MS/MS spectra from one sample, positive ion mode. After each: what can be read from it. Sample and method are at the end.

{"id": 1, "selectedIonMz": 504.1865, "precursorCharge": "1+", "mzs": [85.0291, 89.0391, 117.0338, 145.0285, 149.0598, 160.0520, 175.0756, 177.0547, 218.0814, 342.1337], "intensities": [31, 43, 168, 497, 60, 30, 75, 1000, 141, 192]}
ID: Best ion formula, uncertain: C25H30NO10+. Collision energy 27.5.
Annotated peaks: m/z 89.0391 C7H5+; m/z 117.0338 C8H5O+; m/z 145.0285 C9H5O2+; m/z 149.0598 C9H9O2+; m/z 175.0756 C11H11O2+; m/z 177.0547 C10H9O3+; m/z 218.0814 C12H12NO3+; m/z 342.1337 C19H20NO5+

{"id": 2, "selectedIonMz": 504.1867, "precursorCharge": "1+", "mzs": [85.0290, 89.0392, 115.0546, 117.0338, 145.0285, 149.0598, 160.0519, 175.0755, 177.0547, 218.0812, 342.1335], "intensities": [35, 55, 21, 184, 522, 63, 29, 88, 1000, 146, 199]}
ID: Best ion formula, uncertain: C25H30NO10+. Collision energy 27.5.
Annotated peaks: m/z 89.0392 C7H5+; m/z 117.0338 C8H5O+; m/z 145.0285 C9H5O2+; m/z 149.0598 C9H9O2+; m/z 175.0755 C11H11O2+; m/z 177.0547 C10H9O3+; m/z 218.0812 C12H12NO3+; m/z 342.1335 C19H20NO5+

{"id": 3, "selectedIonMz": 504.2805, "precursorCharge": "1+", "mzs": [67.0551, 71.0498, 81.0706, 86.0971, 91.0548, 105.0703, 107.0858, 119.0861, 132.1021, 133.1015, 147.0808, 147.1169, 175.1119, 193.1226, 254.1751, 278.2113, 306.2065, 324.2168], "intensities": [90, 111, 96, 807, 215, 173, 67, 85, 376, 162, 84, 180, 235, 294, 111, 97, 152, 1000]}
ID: Likely formula C24H41NO10 ([M+H]+, ion C24H42NO10+). Collision energy 27.5.
Annotated peaks: m/z 67.0551 C5H7+; m/z 71.0498 C4H7O+; m/z 81.0706 C6H9+; m/z 86.0971 C5H12N+; m/z 91.0548 C7H7+; m/z 105.0703 C8H9+; m/z 107.0858 C8H11+; m/z 119.0861 C9H11+; m/z 132.1021 C6H14NO2+; m/z 133.1015 C10H13+; m/z 147.0808 C10H11O+; m/z 147.1169 C11H15+; m/z 175.1119 C12H15O+; m/z 193.1226 C12H17O2+; m/z 254.1751 C14H24NO3+; m/z 278.2113 C17H28NO2+; m/z 306.2065 C18H28NO3+; m/z 324.2168 C18H30NO4+
Structure candidates for C24H41NO10 [M+H]+, most likely first: 0.23 CCC(C)C(NC(=O)CC1CCC(O)C1CC=CCCOC1OC(CO)C(O)C(O)C1O)C(=O)O; 0.77 none of these

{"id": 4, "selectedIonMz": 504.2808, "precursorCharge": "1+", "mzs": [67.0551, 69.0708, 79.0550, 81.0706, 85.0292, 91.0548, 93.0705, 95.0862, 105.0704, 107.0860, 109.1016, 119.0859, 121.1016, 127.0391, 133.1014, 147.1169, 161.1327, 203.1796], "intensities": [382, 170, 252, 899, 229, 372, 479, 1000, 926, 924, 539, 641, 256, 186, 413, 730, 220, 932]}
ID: Likely formula C24H38O10 ([M+NH4]+, ion C24H42NO10+). Collision energy 27.5.
Annotated peaks: m/z 67.0551 C5H7+; m/z 69.0708 C5H9+; m/z 79.0550 C6H7+; m/z 81.0706 C6H9+; m/z 85.0292 C4H5O2+; m/z 91.0548 C7H7+; m/z 93.0705 C7H9+; m/z 95.0862 C7H11+; m/z 105.0704 C8H9+; m/z 107.0860 C8H11+; m/z 109.1016 C8H13+; m/z 119.0859 C9H11+; m/z 121.1016 C9H13+; m/z 127.0391 C6H7O3+; m/z 133.1014 C10H13+; m/z 147.1169 C11H15+; m/z 161.1327 C12H17+; m/z 203.1796 C15H23+

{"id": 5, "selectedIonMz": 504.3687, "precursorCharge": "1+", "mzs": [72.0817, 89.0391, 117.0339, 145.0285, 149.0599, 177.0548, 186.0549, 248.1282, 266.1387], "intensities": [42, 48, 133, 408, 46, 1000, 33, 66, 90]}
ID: Composition C30H50NO5+; not identified further. Class: Cinnamic acids and derivatives. Collision energy 27.5.
Annotated peaks: m/z 72.0817 C4H10N+; m/z 89.0391 C7H5+; m/z 117.0339 C8H5O+; m/z 145.0285 C9H5O2+; m/z 149.0599 C9H9O2+; m/z 177.0548 C10H9O3+; m/z 248.1282 C14H18NO3+; m/z 266.1387 C14H20NO4+

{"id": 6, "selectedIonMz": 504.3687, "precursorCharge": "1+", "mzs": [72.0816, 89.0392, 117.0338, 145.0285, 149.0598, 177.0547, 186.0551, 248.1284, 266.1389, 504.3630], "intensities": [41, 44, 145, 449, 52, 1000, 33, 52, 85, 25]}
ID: Composition C30H50NO5+; not identified further. Collision energy 27.5.
Annotated peaks: m/z 72.0816 C4H10N+; m/z 89.0392 C7H5+; m/z 117.0338 C8H5O+; m/z 145.0285 C9H5O2+; m/z 149.0598 C9H9O2+; m/z 177.0547 C10H9O3+; m/z 248.1284 C14H18NO3+; m/z 266.1389 C14H20NO4+

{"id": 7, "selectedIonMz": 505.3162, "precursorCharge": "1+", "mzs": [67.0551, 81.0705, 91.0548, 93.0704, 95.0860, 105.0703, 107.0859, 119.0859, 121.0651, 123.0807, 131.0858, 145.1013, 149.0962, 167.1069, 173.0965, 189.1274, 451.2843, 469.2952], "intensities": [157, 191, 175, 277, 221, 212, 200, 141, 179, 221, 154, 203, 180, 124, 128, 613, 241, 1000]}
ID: Composition C29H45O7+; not identified further. Collision energy 27.5.
Annotated peaks: m/z 67.0551 C5H7+; m/z 81.0705 C6H9+; m/z 91.0548 C7H7+; m/z 93.0704 C7H9+; m/z 95.0860 C7H11+; m/z 105.0703 C8H9+; m/z 107.0859 C8H11+; m/z 119.0859 C9H11+; m/z 121.0651 C8H9O+; m/z 123.0807 C8H11O+; m/z 131.0858 C10H11+; m/z 145.1013 C11H13+; m/z 149.0962 C10H13O+; m/z 167.1069 C10H15O2+; m/z 173.0965 C12H13O+; m/z 189.1274 C13H17O+; m/z 451.2843 C29H39O4+; m/z 469.2952 C29H41O5+

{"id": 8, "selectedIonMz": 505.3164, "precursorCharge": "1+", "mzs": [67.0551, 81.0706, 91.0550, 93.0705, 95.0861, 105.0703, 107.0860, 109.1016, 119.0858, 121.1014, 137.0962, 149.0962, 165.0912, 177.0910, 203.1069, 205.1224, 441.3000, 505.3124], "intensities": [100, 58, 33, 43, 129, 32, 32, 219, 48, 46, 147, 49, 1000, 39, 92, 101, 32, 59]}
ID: Composition C29H45O7+; not identified further. Collision energy 27.5.
Annotated peaks: m/z 67.0551 C5H7+; m/z 81.0706 C6H9+; m/z 93.0705 C7H9+; m/z 95.0861 C7H11+; m/z 109.1016 C8H13+; m/z 119.0858 C9H11+; m/z 121.1014 C9H13+; m/z 137.0962 C9H13O+; m/z 149.0962 C10H13O+; m/z 165.0912 C10H13O2+; m/z 203.1069 C13H15O2+; m/z 205.1224 C13H17O2+; m/z 505.3124 C29H45O7+ precursor

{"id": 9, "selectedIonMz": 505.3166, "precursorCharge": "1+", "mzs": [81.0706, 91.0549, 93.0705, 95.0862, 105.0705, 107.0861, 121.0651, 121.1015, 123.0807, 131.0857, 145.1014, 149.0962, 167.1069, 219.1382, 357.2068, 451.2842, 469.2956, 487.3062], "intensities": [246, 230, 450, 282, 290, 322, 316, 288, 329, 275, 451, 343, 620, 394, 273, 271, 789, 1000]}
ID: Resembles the [M+H]+ spectrum of Ergosta-7,24(28)-dien-6-one, 2,3,14,20,22-pentahydroxy-, (2beta,3beta,5beta,22R)- (C=C(CC(O)C(C)(O)C1CCC2(O)C3=CC(=O)C4CC(O)C(O)CC4(C)C3CCC12C)C(C)C, m/z 477.3211); the precursor differs by +CO. 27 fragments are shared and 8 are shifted. So [M+H]+ of C29H44O7. Treat the relationship as a lead only. Collision energy 27.5.
Annotated peaks: m/z 81.0706 C6H9+; m/z 91.0549 C7H7+; m/z 93.0705 C7H9+; m/z 95.0862 C7H11+; m/z 105.0705 C8H9+; m/z 107.0861 C8H11+; m/z 121.0651 C8H9O+; m/z 121.1015 C9H13+; m/z 123.0807 C8H11O+; m/z 131.0857 C10H11+; m/z 145.1014 C11H13+; m/z 149.0962 C10H13O+; m/z 167.1069 C10H15O2+; m/z 219.1382 C14H19O2+; m/z 357.2068 C22H29O4+; m/z 451.2842 C29H39O4+; m/z 469.2956 C29H41O5+; m/z 487.3062 C29H43O6+

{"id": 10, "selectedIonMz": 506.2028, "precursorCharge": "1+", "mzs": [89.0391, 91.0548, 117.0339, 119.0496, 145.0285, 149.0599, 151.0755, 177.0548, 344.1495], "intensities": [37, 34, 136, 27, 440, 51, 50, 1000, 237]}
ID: Likely formula C25H31NO10 ([M+H]+, ion C25H32NO10+). Class: Organooxygen compounds. Collision energy 27.5.
Annotated peaks: m/z 117.0339 C8H5O+; m/z 145.0285 C9H5O2+; m/z 149.0599 C9H9O2+; m/z 151.0755 C9H11O2+; m/z 177.0548 C10H9O3+; m/z 344.1495 C19H22NO5+
Structure candidates for C25H31NO10 [M+H]+, most likely first: 0.28 Cimicifugamide, COc1cc(CCNC(=O)C=Cc2ccc(OC3OC(CO)C(O)C(O)C3O)c(OC)c2)ccc1O; 0.13 COc1cc(C=CC(=O)NCCc2ccc(OC3OC(CO)C(O)C(O)C3O)c(OC)c2)ccc1O (in silico); 0.59 none of these

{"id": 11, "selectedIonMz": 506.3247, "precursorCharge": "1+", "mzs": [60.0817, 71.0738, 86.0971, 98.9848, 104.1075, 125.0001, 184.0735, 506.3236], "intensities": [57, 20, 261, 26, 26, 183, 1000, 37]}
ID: Level 3: LPC 17:2 | C25H48NO7P | [M+H]+. Collision energy 27.5.
Annotated peaks: m/z 60.0817 C3H10N+; m/z 86.0971 C5H12N+; m/z 125.0001 C2H6O4P+; m/z 184.0735 C5H15NO4P+; m/z 506.3236 C25H49NO7P+ precursor

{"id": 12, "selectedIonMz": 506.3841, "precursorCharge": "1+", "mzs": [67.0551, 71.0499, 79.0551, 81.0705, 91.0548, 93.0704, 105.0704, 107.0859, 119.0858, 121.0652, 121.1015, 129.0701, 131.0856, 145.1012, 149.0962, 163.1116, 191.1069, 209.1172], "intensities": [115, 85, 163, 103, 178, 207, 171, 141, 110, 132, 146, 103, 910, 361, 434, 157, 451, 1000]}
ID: Composition C30H52NO5+; not identified further. Collision energy 27.5.
Annotated peaks: m/z 67.0551 C5H7+; m/z 71.0499 C4H7O+; m/z 79.0551 C6H7+; m/z 81.0705 C6H9+; m/z 91.0548 C7H7+; m/z 93.0704 C7H9+; m/z 105.0704 C8H9+; m/z 107.0859 C8H11+; m/z 119.0858 C9H11+; m/z 121.0652 C8H9O+; m/z 121.1015 C9H13+; m/z 129.0701 C10H9+; m/z 131.0856 C10H11+; m/z 145.1012 C11H13+; m/z 149.0962 C10H13O+; m/z 163.1116 C11H15O+; m/z 191.1069 C12H15O2+; m/z 209.1172 C12H17O3+

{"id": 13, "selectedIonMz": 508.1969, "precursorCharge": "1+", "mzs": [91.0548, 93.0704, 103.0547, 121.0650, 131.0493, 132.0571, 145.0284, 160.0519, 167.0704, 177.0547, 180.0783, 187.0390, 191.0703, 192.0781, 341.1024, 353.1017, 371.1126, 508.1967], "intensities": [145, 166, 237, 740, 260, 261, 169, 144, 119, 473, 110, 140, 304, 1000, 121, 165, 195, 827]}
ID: Composition C28H30NO8+; not identified further. Collision energy 27.5.
Annotated peaks: m/z 91.0548 C7H7+; m/z 93.0704 C7H9+; m/z 103.0547 C8H7+; m/z 121.0650 C8H9O+; m/z 131.0493 C9H7O+; m/z 132.0571 C9H8O+•; m/z 145.0284 C9H5O2+; m/z 160.0519 C10H8O2+•; m/z 167.0704 C9H11O3+; m/z 177.0547 C10H9O3+; m/z 180.0783 C10H12O3+•; m/z 187.0390 C11H7O3+; m/z 191.0703 C11H11O3+; m/z 192.0781 C11H12O3+•; m/z 341.1024 C19H17O6+; m/z 353.1017 C20H17O6+; m/z 371.1126 C20H19O7+; m/z 508.1967 C28H30NO8+ precursor

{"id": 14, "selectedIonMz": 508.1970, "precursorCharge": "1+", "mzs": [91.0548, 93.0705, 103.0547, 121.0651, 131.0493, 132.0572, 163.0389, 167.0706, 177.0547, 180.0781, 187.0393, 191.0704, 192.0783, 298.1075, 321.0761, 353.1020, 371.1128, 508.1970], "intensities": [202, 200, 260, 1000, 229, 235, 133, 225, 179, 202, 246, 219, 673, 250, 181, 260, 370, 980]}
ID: Likely formula C28H29NO8 ([M+H]+, ion C28H30NO8+). Collision energy 27.5.
Annotated peaks: m/z 91.0548 C7H7+; m/z 93.0705 C7H9+; m/z 103.0547 C8H7+; m/z 121.0651 C8H9O+; m/z 131.0493 C9H7O+; m/z 132.0572 C9H8O+•; m/z 163.0389 C9H7O3+; m/z 167.0706 C9H11O3+; m/z 177.0547 C10H9O3+; m/z 180.0781 C10H12O3+•; m/z 187.0393 C11H7O3+; m/z 191.0704 C11H11O3+; m/z 192.0783 C11H12O3+•; m/z 298.1075 C17H16NO4+; m/z 321.0761 C19H13O5+; m/z 353.1020 C20H17O6+; m/z 371.1128 C20H19O7+; m/z 508.1970 C28H30NO8+ precursor
Structure candidates for C28H29NO8 [M+H]+, most likely first: 0.18 COc1cc(C2Oc3ccc(C=CC(=O)NCCc4ccc(O)cc4)cc3OC2CO)cc(OC)c1O; 0.03 COc1cc(C2Oc3cc(C=CC(=O)NCCc4ccc(O)cc4)ccc3OC2CO)cc(OC)c1O (in silico); 0.79 none of these

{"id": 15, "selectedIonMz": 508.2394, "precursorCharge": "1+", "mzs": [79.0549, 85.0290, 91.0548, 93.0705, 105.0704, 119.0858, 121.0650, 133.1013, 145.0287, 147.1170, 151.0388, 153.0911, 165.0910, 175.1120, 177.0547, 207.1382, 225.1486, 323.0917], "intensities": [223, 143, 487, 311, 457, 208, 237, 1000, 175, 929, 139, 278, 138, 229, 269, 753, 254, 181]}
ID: Precursor ion composition C22H38NO12+; no structure assigned. Collision energy 27.5.
Annotated peaks: m/z 79.0549 C6H7+; m/z 85.0290 C4H5O2+; m/z 91.0548 C7H7+; m/z 93.0705 C7H9+; m/z 105.0704 C8H9+; m/z 119.0858 C9H11+; m/z 121.0650 C8H9O+; m/z 133.1013 C10H13+; m/z 145.0287 C9H5O2+; m/z 147.1170 C11H15+; m/z 151.0388 C8H7O3+; m/z 153.0911 C9H13O2+; m/z 165.0910 C10H13O2+; m/z 175.1120 C12H15O+; m/z 177.0547 C10H9O3+; m/z 207.1382 C13H19O2+; m/z 225.1486 C13H21O3+

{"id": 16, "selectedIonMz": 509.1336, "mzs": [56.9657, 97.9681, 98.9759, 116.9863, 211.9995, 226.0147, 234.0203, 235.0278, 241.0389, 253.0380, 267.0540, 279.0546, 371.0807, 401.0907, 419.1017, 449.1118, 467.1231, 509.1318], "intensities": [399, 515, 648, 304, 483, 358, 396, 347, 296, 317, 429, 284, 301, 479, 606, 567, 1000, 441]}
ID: Unassigned. Collision energy 27.5.

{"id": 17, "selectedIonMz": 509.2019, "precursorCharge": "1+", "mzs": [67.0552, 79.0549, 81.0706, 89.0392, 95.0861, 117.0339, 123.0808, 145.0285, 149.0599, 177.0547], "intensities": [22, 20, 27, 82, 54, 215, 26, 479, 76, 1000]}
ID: Composition C25H33O11+; not identified further. Collision energy 27.5.
Annotated peaks: m/z 89.0392 C7H5+; m/z 95.0861 C7H11+; m/z 117.0339 C8H5O+; m/z 145.0285 C9H5O2+; m/z 149.0599 C9H9O2+; m/z 177.0547 C10H9O3+

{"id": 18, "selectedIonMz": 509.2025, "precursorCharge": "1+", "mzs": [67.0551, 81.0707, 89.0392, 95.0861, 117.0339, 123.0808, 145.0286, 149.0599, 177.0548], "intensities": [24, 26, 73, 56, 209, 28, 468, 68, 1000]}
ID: Composition C25H33O11+; not identified further. Collision energy 27.5.
Annotated peaks: m/z 89.0392 C7H5+; m/z 95.0861 C7H11+; m/z 117.0339 C8H5O+; m/z 145.0286 C9H5O2+; m/z 149.0599 C9H9O2+; m/z 177.0548 C10H9O3+

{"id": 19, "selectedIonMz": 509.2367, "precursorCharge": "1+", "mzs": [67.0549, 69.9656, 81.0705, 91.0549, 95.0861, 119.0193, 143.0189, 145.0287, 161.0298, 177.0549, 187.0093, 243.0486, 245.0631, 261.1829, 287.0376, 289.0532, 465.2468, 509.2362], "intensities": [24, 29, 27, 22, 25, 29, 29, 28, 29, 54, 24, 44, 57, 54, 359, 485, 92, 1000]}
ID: Likely formula C24H38O10 ([M+Na]+, ion C24H38NaO10+). Collision energy 27.5.
Annotated peaks: m/z 67.0549 C5H7+; m/z 81.0705 C6H9+; m/z 91.0549 C7H7+; m/z 95.0861 C7H11+; m/z 143.0189 C2H7O7+; m/z 145.0287 C9H5O2+; m/z 177.0549 C10H9O3+; m/z 187.0093 C3H7O9+; m/z 243.0486 C8H12NaO7+; m/z 245.0631 C8H14NaO7+; m/z 261.1829 C15H26NaO2+; m/z 287.0376 C9H12NaO9+; m/z 289.0532 C9H14NaO9+; m/z 465.2468 C23H38NaO8+; m/z 509.2362 C24H38NaO10+ precursor

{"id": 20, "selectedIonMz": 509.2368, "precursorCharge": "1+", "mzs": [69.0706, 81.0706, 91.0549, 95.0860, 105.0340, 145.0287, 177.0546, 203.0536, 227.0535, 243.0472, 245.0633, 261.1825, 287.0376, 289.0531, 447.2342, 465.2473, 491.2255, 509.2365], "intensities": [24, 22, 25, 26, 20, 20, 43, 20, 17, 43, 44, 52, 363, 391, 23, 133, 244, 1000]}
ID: Likely formula C24H38O10 ([M+Na]+, ion C24H38NaO10+). Collision energy 27.5.
Annotated peaks: m/z 69.0706 C5H9+; m/z 81.0706 C6H9+; m/z 91.0549 C7H7+; m/z 95.0860 C7H11+; m/z 105.0340 C7H5O+; m/z 145.0287 C9H5O2+; m/z 177.0546 C10H9O3+; m/z 203.0536 C6H12NaO6+; m/z 227.0535 C8H12NaO6+; m/z 243.0472 C8H12NaO7+; m/z 245.0633 C8H14NaO7+; m/z 261.1825 C15H26NaO2+; m/z 287.0376 C9H12NaO9+; m/z 289.0531 C9H14NaO9+; m/z 465.2473 C23H38NaO8+; m/z 491.2255 C24H36NaO9+; m/z 509.2365 C24H38NaO10+ precursor

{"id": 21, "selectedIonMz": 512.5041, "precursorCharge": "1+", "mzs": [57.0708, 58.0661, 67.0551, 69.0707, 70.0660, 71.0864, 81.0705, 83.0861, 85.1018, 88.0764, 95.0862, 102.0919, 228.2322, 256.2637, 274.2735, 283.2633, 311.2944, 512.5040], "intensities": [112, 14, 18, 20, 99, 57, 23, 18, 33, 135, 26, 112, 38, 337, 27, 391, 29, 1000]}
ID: Composition C32H66NO3+; not identified further. Collision energy 27.5.
Annotated peaks: m/z 57.0708 C4H9+; m/z 67.0551 C5H7+; m/z 69.0707 C5H9+; m/z 70.0660 C4H8N+; m/z 71.0864 C5H11+; m/z 81.0705 C6H9+; m/z 83.0861 C6H11+; m/z 85.1018 C6H13+; m/z 88.0764 C4H10NO+; m/z 95.0862 C7H11+; m/z 102.0919 C5H12NO+; m/z 228.2322 C14H30NO+; m/z 256.2637 C16H34NO+; m/z 283.2633 C18H35O2+; m/z 311.2944 C20H39O2+; m/z 512.5040 C32H66NO3+ precursor

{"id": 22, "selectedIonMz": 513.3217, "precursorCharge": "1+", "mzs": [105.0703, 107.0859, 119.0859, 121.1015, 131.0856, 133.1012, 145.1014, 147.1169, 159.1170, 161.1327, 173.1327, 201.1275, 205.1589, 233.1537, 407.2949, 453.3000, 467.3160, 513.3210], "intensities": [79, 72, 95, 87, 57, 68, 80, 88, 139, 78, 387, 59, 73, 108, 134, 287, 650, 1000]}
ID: Composition C31H45O6+; not identified further. Collision energy 27.5.
Annotated peaks: m/z 105.0703 C8H9+; m/z 107.0859 C8H11+; m/z 119.0859 C9H11+; m/z 121.1015 C9H13+; m/z 131.0856 C10H11+; m/z 133.1012 C10H13+; m/z 145.1014 C11H13+; m/z 147.1169 C11H15+; m/z 159.1170 C12H15+; m/z 161.1327 C12H17+; m/z 173.1327 C13H17+; m/z 201.1275 C14H17O+; m/z 205.1589 C14H21O+; m/z 233.1537 C15H21O2+; m/z 407.2949 C28H39O2+; m/z 453.3000 C29H41O4+; m/z 467.3160 C30H43O4+; m/z 513.3210 C31H45O6+ precursor

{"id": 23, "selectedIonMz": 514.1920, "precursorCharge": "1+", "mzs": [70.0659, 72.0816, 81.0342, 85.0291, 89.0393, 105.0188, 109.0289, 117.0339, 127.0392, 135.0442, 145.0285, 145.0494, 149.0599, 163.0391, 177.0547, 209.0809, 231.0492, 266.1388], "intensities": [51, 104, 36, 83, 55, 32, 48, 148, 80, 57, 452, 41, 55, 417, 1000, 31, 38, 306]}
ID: Composition C23H32NO12+; not identified further. Collision energy 27.5.
Annotated peaks: m/z 70.0659 C4H8N+; m/z 72.0816 C4H10N+; m/z 85.0291 C4H5O2+; m/z 89.0393 C7H5+; m/z 109.0289 C6H5O2+; m/z 117.0339 C8H5O+; m/z 127.0392 C6H7O3+; m/z 135.0442 C8H7O2+; m/z 145.0285 C9H5O2+; m/z 145.0494 C6H9O4+; m/z 149.0599 C9H9O2+; m/z 163.0391 C9H7O3+; m/z 177.0547 C10H9O3+; m/z 266.1388 C14H20NO4+

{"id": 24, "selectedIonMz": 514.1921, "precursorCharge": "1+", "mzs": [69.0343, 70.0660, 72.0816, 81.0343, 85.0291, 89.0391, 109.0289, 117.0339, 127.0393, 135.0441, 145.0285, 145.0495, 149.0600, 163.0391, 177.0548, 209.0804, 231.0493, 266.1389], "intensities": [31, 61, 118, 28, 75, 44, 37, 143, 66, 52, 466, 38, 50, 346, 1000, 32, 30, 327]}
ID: Composition C23H32NO12+; not identified further. Collision energy 27.5.
Annotated peaks: m/z 70.0660 C4H8N+; m/z 72.0816 C4H10N+; m/z 85.0291 C4H5O2+; m/z 89.0391 C7H5+; m/z 117.0339 C8H5O+; m/z 127.0393 C6H7O3+; m/z 135.0441 C8H7O2+; m/z 145.0285 C9H5O2+; m/z 149.0600 C9H9O2+; m/z 163.0391 C9H7O3+; m/z 177.0548 C10H9O3+; m/z 266.1389 C14H20NO4+

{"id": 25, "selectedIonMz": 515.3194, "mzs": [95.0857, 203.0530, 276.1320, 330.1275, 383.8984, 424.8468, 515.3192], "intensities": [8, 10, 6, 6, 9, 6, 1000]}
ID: Unknown. Collision energy 27.5.

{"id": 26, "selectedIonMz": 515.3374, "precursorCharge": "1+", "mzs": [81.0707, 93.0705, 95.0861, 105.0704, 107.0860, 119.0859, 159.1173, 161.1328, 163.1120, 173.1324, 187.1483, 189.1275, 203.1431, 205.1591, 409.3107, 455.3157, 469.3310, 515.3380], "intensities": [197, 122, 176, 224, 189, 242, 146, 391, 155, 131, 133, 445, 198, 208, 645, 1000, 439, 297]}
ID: Composition C31H47O6+; not identified further. Collision energy 27.5.
Annotated peaks: m/z 81.0707 C6H9+; m/z 93.0705 C7H9+; m/z 95.0861 C7H11+; m/z 105.0704 C8H9+; m/z 107.0860 C8H11+; m/z 119.0859 C9H11+; m/z 159.1173 C12H15+; m/z 161.1328 C12H17+; m/z 163.1120 C11H15O+; m/z 173.1324 C13H17+; m/z 187.1483 C14H19+; m/z 189.1275 C13H17O+; m/z 203.1431 C14H19O+; m/z 205.1591 C14H21O+; m/z 409.3107 C28H41O2+; m/z 455.3157 C29H43O4+; m/z 469.3310 C30H45O4+; m/z 515.3380 C31H47O6+ precursor

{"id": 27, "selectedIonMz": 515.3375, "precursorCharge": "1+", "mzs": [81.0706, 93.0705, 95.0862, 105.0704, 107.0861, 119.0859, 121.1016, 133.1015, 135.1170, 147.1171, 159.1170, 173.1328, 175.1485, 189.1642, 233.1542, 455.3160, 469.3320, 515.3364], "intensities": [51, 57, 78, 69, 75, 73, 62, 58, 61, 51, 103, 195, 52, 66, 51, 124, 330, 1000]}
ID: Likely formula C31H46O6 ([M+H]+, ion C31H47O6+). Collision energy 27.5.
Annotated peaks: m/z 81.0706 C6H9+; m/z 93.0705 C7H9+; m/z 95.0862 C7H11+; m/z 105.0704 C8H9+; m/z 107.0861 C8H11+; m/z 119.0859 C9H11+; m/z 121.1016 C9H13+; m/z 133.1015 C10H13+; m/z 135.1170 C10H15+; m/z 147.1171 C11H15+; m/z 159.1170 C12H15+; m/z 173.1328 C13H17+; m/z 175.1485 C13H19+; m/z 189.1642 C14H21+; m/z 233.1542 C15H21O2+; m/z 455.3160 C29H43O4+; m/z 469.3320 C30H45O4+; m/z 515.3364 C31H47O6+ precursor
Structure candidates for C31H46O6 [M+H]+, most likely first: 0.15 COC(=O)C1(C)C(O)CCC2(C)C1CCC1(C)C2C(=O)C=C2C3CC(C)(C(=O)O)CCC3(C)CCC21C; 0.07 COC(=O)C1(C)CCC2(C(=O)O)CCC3(C)C(=CC(=O)C4C5(C)CCC(O)C(C)(C)C5CCC43C)C2C1 (in silico); 0.78 none of these

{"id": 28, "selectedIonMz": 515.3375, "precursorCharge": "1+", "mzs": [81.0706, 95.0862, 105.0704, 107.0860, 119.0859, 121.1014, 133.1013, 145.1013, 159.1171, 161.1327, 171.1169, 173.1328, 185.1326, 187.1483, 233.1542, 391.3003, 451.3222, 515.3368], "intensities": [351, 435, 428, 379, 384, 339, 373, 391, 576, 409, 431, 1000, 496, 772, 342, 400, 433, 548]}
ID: Level 3: related to the [M+H-H2O]+ ion of Asiatic Acid, CC1CCC2(C(=O)O)CCC3(C)C(=CCC4C5(C)CC(O)C(O)C(C)(CO)C5CCC43C)C2C1C, with +CO2 (+43.9898 Da). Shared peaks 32, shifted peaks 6. That gives C31H47O6+. Most simply a carboxyl group added, position undetermined. The scaffold is a hypothesis. Collision energy 27.5.
Annotated peaks: m/z 81.0706 C6H9+; m/z 95.0862 C7H11+; m/z 105.0704 C8H9+; m/z 107.0860 C8H11+; m/z 119.0859 C9H11+; m/z 121.1014 C9H13+; m/z 133.1013 C10H13+; m/z 145.1013 C11H13+; m/z 159.1171 C12H15+; m/z 161.1327 C12H17+; m/z 171.1169 C13H15+; m/z 173.1328 C13H17+; m/z 187.1483 C14H19+; m/z 233.1542 C15H21O2+; m/z 451.3222 C30H43O3+; m/z 515.3368 C31H47O6+ precursor

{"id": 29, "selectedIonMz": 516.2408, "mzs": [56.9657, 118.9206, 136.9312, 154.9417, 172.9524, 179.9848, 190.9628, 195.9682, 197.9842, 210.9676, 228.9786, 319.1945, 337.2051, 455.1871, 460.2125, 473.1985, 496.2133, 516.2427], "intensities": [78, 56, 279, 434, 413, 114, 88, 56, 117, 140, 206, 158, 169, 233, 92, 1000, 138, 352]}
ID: No confident match or formula. Collision energy 27.5.

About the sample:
Species named by the depositors: Bassia scoparia
Acquired on: Q Exactive
Dataset: Reference metabolome of Bassia scoparia, several tissues, redundant spectra removed
